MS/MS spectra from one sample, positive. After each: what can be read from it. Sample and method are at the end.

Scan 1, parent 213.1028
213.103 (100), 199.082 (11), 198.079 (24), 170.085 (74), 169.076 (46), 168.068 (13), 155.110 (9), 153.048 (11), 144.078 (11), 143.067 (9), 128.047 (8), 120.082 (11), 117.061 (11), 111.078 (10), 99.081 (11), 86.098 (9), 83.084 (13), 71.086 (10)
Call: Ion C13H13N2O+, likely [M+H]+ of C13H12N2O; structure open. It comes off at 18.3 min.
Peak assignments: m/z 120.082 C8H10N+ (loss of C5H3NO); m/z 168.068 C11H8N2+•; m/z 169.076 C11H9N2+ (loss of C2H4O); m/z 170.085 C11H10N2+•; m/z 198.079 C12H10N2O+•; m/z 213.103 C13H13N2O+ precursor
Possible structures for C13H12N2O [M+H]+ (probability): Harmine, COc1ccc2c(c1)[nH]c1c(C)nccc12 (0.29); 6-Methoxyharman, COc1ccc2[nH]c3c(C)nccc3c2c1 (0.17); 7-methoxy-1-methyl-2H-pyrido[3,4-b]indole, COc1ccc2c3cc[nH]c(C)c-3nc2c1 (0.04); something else (0.50)

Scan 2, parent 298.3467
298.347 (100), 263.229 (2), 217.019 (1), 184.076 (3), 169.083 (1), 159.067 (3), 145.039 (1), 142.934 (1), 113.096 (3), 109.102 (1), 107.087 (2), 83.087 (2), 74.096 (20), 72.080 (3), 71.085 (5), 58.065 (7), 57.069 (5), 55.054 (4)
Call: The ion is C20H44N+. Class: Organonitrogen compounds. It comes off at 17.5 min.
Peak assignments: m/z 55.054 C4H7+; m/z 58.065 C3H8N+; m/z 71.085 C5H11+; m/z 72.080 C4H10N+; m/z 74.096 C4H12N+; m/z 298.347 C20H44N+ precursor

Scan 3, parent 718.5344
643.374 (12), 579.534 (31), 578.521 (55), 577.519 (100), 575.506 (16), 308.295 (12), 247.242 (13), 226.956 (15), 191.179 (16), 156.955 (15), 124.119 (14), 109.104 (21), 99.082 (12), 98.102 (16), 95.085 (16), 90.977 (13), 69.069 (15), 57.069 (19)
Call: [M+H]+ of PE 34:1, C39H76NO8P (rule-based lipid annotation). It comes off at 18.0 min.
Peak assignments: m/z 57.069 C4H9+; m/z 69.069 C5H9+; m/z 95.085 C7H11+; m/z 156.955 C4NO4P+•; m/z 191.179 C14H23+; m/z 247.242 C18H31+; m/z 308.295 C20H38NO+; m/z 575.506 C37H67O4+; m/z 577.519 C37H69O4+; m/z 579.534 C37H71O4+

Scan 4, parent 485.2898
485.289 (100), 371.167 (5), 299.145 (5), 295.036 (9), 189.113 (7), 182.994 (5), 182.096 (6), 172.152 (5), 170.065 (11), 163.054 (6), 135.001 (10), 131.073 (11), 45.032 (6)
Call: No annotation. It comes off at 17.3 min.

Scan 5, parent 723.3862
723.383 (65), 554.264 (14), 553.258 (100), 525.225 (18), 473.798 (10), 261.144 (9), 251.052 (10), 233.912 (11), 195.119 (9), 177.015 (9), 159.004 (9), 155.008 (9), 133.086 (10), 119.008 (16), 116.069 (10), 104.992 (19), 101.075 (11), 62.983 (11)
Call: Not annotated. It comes off at 17.5 min.

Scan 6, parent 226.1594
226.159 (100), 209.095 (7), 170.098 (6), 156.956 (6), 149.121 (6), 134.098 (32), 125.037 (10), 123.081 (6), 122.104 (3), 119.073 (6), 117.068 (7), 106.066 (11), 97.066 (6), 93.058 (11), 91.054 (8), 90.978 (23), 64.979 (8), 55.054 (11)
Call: The ion is C16H20N+. Class: Benzene and substituted derivatives. It comes off at 17.3 min.
Peak assignments: m/z 55.054 C4H7+; m/z 91.054 C7H7+; m/z 93.058 C6H7N+•; m/z 106.066 C7H8N+; m/z 119.073 C8H9N+•; m/z 134.098 C9H12N+ (loss of C7H8); m/z 170.098 C12H12N+ (loss of C4H8); m/z 226.159 C16H20N+ precursor

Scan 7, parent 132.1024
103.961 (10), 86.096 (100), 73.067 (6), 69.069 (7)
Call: Ion C6H14NO2+, likely [M+H]+ of C6H13NO2; structure open. Class: Carboxylic acids and derivatives. It comes off at 17.9 min.
Peak assignments: m/z 86.096 C5H12N+ (loss of CH2O2)
Possible structures for C6H13NO2 [M+H]+ (probability): Leucine, CC(C)CC(N)C(=O)O (0.26); Isoleucine, CCC(C)C(N)C(=O)O (0.08); something else (0.66)

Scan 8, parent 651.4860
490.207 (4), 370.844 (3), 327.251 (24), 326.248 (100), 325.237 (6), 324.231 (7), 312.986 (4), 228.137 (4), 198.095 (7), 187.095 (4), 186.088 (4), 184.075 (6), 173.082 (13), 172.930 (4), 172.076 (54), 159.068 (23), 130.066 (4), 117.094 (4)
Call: The ion is C44H63N2O2+. It comes off at 17.2 min.
Peak assignments: m/z 159.068 C10H9NO+•; m/z 172.076 C11H10NO+; m/z 184.075 C12H10NO+; m/z 324.231 C22H30NO+; m/z 326.248 C22H32NO+

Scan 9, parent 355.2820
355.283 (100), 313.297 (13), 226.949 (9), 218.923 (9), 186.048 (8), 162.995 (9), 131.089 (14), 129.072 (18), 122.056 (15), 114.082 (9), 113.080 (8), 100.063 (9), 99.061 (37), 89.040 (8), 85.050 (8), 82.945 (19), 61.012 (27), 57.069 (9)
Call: Unknown. It comes off at 18.5 min.

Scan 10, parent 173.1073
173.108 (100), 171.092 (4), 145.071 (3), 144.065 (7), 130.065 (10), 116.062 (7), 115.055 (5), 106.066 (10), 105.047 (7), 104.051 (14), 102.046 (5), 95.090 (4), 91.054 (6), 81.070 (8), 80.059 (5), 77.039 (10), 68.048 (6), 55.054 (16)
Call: The ion is C11H13N2+. It comes off at 17.7 min.
Peak assignments: m/z 55.054 C4H7+; m/z 77.039 C6H5+ (loss of C5H8N2); m/z 81.070 C6H9+ (loss of C5H4N2); m/z 91.054 C7H7+ (loss of C4H6N2); m/z 102.046 C8H6+•; m/z 115.055 C9H7+ (loss of C2H6N2); m/z 116.062 C9H8+•; m/z 130.065 C9H8N+ (loss of C2H5N); m/z 173.108 C11H13N2+ precursor

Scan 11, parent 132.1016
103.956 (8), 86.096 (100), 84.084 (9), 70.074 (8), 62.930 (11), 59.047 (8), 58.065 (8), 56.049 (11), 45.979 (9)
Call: Ion C6H14NO2+, likely [M+H]+ of C6H13NO2; structure open. It comes off at 18.3 min.
Peak assignments: m/z 56.049 C3H6N+ (loss of C3H8O2); m/z 58.065 C3H8N+ (loss of C3H6O2); m/z 86.096 C5H12N+ (loss of CH2O2)
Possible structures for C6H13NO2 [M+H]+ (probability): Isoleucine, CCC(C)C(N)C(=O)O (0.12); something else (0.88)

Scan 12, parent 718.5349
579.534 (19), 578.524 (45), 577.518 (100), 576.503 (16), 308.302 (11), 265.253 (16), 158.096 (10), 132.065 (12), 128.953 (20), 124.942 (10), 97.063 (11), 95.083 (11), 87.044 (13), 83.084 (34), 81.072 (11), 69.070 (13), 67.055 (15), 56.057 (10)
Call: PE 34:1, C39H76NO8P, [M+H]+; phosphatidylethanolamine by its class-specific fragments. It comes off at 17.2 min.
Peak assignments: m/z 67.055 C5H7+; m/z 69.070 C5H9+; m/z 87.044 C4H7O2+; m/z 132.065 C5H10NO3+; m/z 158.096 C11H12N+; m/z 265.253 C18H33O+; m/z 577.518 C37H69O4+; m/z 579.534 C37H71O4+

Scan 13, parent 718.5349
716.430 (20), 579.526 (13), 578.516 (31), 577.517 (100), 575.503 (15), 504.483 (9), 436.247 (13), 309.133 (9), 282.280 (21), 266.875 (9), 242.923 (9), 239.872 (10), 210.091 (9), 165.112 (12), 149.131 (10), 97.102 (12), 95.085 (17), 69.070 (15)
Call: Fragments are those of a phosphatidylethanolamine. Mass fits PE 34:1, C39H76NO8P, as [M+H]+. It comes off at 18.2 min.
Peak assignments: m/z 69.070 C5H9+; m/z 95.085 C7H11+; m/z 165.112 C7H17O4+; m/z 210.091 C14H12NO+; m/z 282.280 C18H36NO+; m/z 436.247 C20H39NO7P+; m/z 575.503 C37H67O4+; m/z 578.516 C36H68NO4+

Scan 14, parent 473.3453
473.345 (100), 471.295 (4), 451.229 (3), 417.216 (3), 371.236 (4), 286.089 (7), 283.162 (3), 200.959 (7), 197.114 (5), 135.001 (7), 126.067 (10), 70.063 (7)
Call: Not annotated. It comes off at 17.7 min.

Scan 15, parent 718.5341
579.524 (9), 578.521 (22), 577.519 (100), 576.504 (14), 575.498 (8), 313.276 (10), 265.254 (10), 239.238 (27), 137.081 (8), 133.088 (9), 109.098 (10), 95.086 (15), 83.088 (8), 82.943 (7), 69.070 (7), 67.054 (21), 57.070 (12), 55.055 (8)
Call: [M+H]+ of PE 34:1, C39H76NO8P (rule-based lipid annotation). It comes off at 17.2 min.
Peak assignments: m/z 55.055 C4H7+; m/z 57.070 C4H9+; m/z 67.054 C5H7+; m/z 69.070 C5H9+; m/z 95.086 C7H11+; m/z 137.081 C5H13O4+; m/z 577.519 C37H69O4+

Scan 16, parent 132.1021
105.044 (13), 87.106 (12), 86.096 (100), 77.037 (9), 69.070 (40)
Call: Ion C6H14NO2+, likely [M+H]+ of C6H13NO2; structure open. It comes off at 17.9 min.
Peak assignments: m/z 69.070 C5H9+ (loss of CH5NO2); m/z 86.096 C5H12N+ (loss of CH2O2)
Possible structures for C6H13NO2 [M+H]+ (probability): Leucine, CC(C)CC(N)C(=O)O (0.36); Isoleucine, CCC(C)C(N)C(=O)O (0.10); Norleucine, CCCCC(N)C(=O)O (0.06); something else (0.48)

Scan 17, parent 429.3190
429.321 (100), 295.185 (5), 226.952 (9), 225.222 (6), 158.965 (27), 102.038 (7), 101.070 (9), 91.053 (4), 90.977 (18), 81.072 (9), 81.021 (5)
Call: Unassigned. It comes off at 17.7 min.

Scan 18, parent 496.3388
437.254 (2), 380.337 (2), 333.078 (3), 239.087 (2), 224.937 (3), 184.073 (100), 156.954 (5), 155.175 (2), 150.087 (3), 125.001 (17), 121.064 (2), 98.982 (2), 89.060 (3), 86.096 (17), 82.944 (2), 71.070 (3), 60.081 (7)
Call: The ion is C24H51NO7P+. Class: Glycerophospholipids. It comes off at 18.3 min.
Peak assignments: m/z 60.081 C3H10N+; m/z 86.096 C5H12N+; m/z 125.001 C2H6O4P+; m/z 156.954 CH2O7P+; m/z 184.073 C5H15NO4P+

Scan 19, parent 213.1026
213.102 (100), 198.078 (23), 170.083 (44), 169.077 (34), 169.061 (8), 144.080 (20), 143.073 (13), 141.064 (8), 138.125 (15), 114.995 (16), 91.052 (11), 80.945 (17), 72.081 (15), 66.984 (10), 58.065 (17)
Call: Ion C13H13N2O+, likely [M+H]+ of C13H12N2O; structure open. It comes off at 18.0 min.
Peak assignments: m/z 58.065 C3H8N+; m/z 143.073 C10H9N+•; m/z 144.080 C10H10N+ (loss of C3H3NO); m/z 169.077 C11H9N2+ (loss of C2H4O); m/z 170.083 C11H10N2+•; m/z 213.102 C13H13N2O+ precursor
Possible structures for C13H12N2O [M+H]+ (probability): Harmine, COc1ccc2c(c1)[nH]c1c(C)nccc12 (0.30); 6-Methoxyharman, COc1ccc2[nH]c3c(C)nccc3c2c1 (0.12); something else (0.58)

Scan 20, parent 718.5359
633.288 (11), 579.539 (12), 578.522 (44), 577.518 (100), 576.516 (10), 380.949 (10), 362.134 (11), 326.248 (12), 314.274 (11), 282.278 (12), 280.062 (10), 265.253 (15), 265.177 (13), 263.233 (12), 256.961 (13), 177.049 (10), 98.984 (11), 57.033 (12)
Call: Lipid: PE 34:1 (C39H76NO8P, [M+H]+). It comes off at 17.2 min.
Peak assignments: m/z 57.033 C3H5O+; m/z 98.984 H4O4P+; m/z 265.253 C18H33O+; m/z 282.278 C18H36NO+; m/z 326.248 C22H32NO+; m/z 577.518 C37H69O4+

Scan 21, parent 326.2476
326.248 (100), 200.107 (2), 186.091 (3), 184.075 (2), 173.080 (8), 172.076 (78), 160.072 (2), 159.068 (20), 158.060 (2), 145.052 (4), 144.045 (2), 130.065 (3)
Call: The ion is C22H32NO+. Class: Quinolines and derivatives. It comes off at 17.2 min.
Peak assignments: m/z 159.068 C10H9NO+•; m/z 172.076 C11H10NO+; m/z 326.248 C22H32NO+ precursor

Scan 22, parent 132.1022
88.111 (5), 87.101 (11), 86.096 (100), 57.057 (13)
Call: The ion is C6H14NO2+. May be an in-source fragment. It comes off at 18.4 min.
Peak assignments: m/z 86.096 C5H12N+ (loss of CH2O2)

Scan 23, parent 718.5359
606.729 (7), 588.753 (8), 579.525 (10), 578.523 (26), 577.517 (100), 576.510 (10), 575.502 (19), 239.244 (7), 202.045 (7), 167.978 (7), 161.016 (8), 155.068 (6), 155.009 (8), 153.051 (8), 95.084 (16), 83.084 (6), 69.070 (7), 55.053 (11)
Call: Level 3: PE 34:1 | C39H76NO8P | [M+H]+. It comes off at 17.2 min.
Peak assignments: m/z 69.070 C5H9+; m/z 575.502 C37H67O4+; m/z 576.510 C33H71NO4P+; m/z 577.517 C37H69O4+

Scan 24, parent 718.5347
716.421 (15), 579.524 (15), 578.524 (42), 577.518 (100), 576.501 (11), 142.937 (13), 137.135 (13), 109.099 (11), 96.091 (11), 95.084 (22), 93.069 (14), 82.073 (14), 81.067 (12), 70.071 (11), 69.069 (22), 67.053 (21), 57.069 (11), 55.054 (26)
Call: Level 3: PE 34:1 | C39H76NO8P | [M+H]+. Sum composition; the individual chains are not resolved. It comes off at 18.3 min.
Peak assignments: m/z 55.054 C4H7+; m/z 57.069 C4H9+; m/z 576.501 C36H66NO4+; m/z 577.518 C37H69O4+

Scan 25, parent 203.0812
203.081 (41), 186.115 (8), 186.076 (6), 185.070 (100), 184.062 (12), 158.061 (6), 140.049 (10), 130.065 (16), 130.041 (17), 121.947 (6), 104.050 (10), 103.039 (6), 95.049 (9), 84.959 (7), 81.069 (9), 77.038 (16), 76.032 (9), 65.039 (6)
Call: [M+H]+ of C11H10N2O2: Vasicinone, O=c1c2ccccc2nc2n1CCC2O, or an isomer much like it. Class: Diazanaphthalenes. It comes off at 17.3 min.
Peak assignments: m/z 65.039 C5H5+; m/z 77.038 C6H5+; m/z 95.049 C6H7O+; m/z 104.050 C7H6N+ (loss of C4H5NO2); m/z 130.041 C9H6O+•; m/z 130.065 C9H8N+ (loss of C2H3NO2); m/z 140.049 C10H6N+ (loss of CH5NO2); m/z 158.061 C10H8NO+ (loss of CH3NO); m/z 185.070 C11H9N2O+ (loss of H2O); m/z 203.081 C11H11N2O2+ precursor
Possible structures for C11H10N2O2 [M+H]+ (probability): Vasicinone, O=c1c2ccccc2nc2n1CCC2O (0.43); something else (0.57)

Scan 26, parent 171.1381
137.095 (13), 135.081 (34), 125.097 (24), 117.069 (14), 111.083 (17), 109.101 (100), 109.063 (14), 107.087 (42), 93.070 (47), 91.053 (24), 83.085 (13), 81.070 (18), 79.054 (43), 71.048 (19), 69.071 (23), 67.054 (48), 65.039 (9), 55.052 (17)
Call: The ion is C10H19O2+. It comes off at 17.8 min.
Peak assignments: m/z 65.039 C5H5+; m/z 67.054 C5H7+; m/z 71.048 C4H7O+; m/z 79.054 C6H7+ (loss of C4H12O2); m/z 81.070 C6H9+ (loss of C4H10O2); m/z 83.085 C6H11+ (loss of C4H8O2); m/z 91.053 C7H7+ (loss of C3H12O2); m/z 93.070 C7H9+ (loss of C3H10O2); m/z 109.101 C8H13+ (loss of C2H6O2)
Possible structures for C10H18O2 [M+H]+ (probability): gamma-Decalactone, CCCCCCC1CCC(=O)O1 (0.14); C=CC1(C)CCC(C(C)(C)O)O1 (0.09); something else (0.77)

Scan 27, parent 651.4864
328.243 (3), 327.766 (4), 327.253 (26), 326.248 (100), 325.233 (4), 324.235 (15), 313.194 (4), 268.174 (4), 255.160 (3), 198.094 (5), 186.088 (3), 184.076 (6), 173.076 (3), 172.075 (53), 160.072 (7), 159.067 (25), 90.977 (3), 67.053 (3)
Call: The ion is C44H63N2O2+. It comes off at 17.2 min.
Peak assignments: m/z 159.067 C10H9NO+•; m/z 172.075 C11H10NO+; m/z 184.076 C12H10NO+; m/z 326.248 C22H32NO+

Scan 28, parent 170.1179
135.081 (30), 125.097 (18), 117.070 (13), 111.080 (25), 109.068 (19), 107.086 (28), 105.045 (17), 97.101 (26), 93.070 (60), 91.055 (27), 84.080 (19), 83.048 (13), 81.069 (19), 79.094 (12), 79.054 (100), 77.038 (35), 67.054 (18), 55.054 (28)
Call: The ion is C9H16NO2+. It comes off at 17.6 min.
Peak assignments: m/z 55.054 C4H7+; m/z 67.054 C5H7+; m/z 77.038 C6H5+ (loss of C3H11NO2); m/z 79.054 C6H7+ (loss of C3H9NO2); m/z 81.069 C6H9+ (loss of C3H7NO2); m/z 83.048 C5H7O+ (loss of C4H9NO); m/z 84.080 C5H10N+ (loss of C4H6O2); m/z 91.055 C7H7+ (loss of C2H9NO2); m/z 93.070 C7H9+ (loss of C2H7NO2); m/z 97.101 C7H13+ (loss of C2H3NO2); m/z 107.086 C8H11+ (loss of CH5NO2); m/z 111.080 C7H11O+ (loss of C2H5NO); m/z 117.070 C9H9+ (loss of 2 H2O + NH3); m/z 125.097 C8H13O+ (loss of CH3NO); m/z 135.081 C9H11O+ (loss of H2O + NH3)

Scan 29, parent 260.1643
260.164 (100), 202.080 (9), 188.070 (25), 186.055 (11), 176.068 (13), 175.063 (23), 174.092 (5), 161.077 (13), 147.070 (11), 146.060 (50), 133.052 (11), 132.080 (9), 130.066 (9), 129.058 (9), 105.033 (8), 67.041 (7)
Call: Level 3: C16H21NO2 | [M+H]+ | 2-heptyl-3-hydroxy-4(1H)-Quinolone or isomer | CCCCCCCc1[nH]c2ccccc2c(=O)c1O. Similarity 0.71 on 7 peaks. It comes off at 17.4 min.
Peak assignments: m/z 130.066 C9H8N+; m/z 133.052 C8H7NO+•; m/z 146.060 C9H8NO+; m/z 175.063 C10H9NO2+•; m/z 188.070 C11H10NO2+ (loss of C5H12); m/z 260.164 C16H22NO2+ precursor

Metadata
Sample origin: Pseudomonas aeruginosa
Acquired on: timsTOF Pro
Strain: isolate ZG8038581181
Extract: methanol
Material: bacterial cell pellet
Time: grown to OD600 about 2
Method: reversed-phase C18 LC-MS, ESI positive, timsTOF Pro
Medium: LB medium
Dataset: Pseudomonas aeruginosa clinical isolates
Tags: Pseudomonas aeruginosa
